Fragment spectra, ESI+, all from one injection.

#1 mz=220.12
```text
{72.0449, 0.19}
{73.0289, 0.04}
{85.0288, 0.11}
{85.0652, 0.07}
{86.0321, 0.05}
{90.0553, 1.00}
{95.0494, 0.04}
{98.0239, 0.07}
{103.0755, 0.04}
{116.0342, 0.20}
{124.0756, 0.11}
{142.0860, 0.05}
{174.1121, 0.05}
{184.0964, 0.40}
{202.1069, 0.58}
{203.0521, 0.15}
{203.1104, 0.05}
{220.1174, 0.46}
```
The precursor loses H2O (water) to 202.1069. C9H17NO5, seen as [M+H]+. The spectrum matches pantothenic acid, CC(C)(CO)C(O)C(=O)NCCC(=O)O (MSI level 2). Class: Organooxygen compounds. tR 4.7 min.

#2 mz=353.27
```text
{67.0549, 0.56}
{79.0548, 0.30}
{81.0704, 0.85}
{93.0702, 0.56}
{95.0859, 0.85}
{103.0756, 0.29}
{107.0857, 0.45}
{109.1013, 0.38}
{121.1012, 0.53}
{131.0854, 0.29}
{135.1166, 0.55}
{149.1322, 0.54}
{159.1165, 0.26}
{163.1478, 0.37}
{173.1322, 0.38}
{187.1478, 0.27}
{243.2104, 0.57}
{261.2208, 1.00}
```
Fragment formulas: 261.2208 C18H29O+, 95.0859 C7H11+, 81.0704 C6H9+. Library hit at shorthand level: MG 18:3 | C21H36O4 | [M+H]+. Compound class: monoacylglycerol. tR 49.6 min.

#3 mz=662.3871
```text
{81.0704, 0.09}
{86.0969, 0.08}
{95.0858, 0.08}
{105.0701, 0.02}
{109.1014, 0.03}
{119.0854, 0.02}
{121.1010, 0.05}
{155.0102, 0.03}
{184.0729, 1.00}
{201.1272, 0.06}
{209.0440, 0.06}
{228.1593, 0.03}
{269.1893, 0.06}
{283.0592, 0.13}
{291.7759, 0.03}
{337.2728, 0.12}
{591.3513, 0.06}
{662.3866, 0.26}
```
PC 28:8, C36H56NO8P, [M+H]+; phosphatidylcholine by its class-specific fragments. tR 50.8 min.

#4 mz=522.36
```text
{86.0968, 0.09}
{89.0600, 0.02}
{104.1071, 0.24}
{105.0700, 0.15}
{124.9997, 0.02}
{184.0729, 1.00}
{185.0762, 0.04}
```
Fragment formulas: 184.0729 C5H15NO4P+, 104.1071 C5H14NO+. Level 3: LPC 18:1 | C26H52NO7P | [M+H]+. tR 50.9 min.

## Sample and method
Organism or sample type: Aspergillus wentii
MS platform: Q Exactive
Data set: FAC-MS A terreus
MassIVE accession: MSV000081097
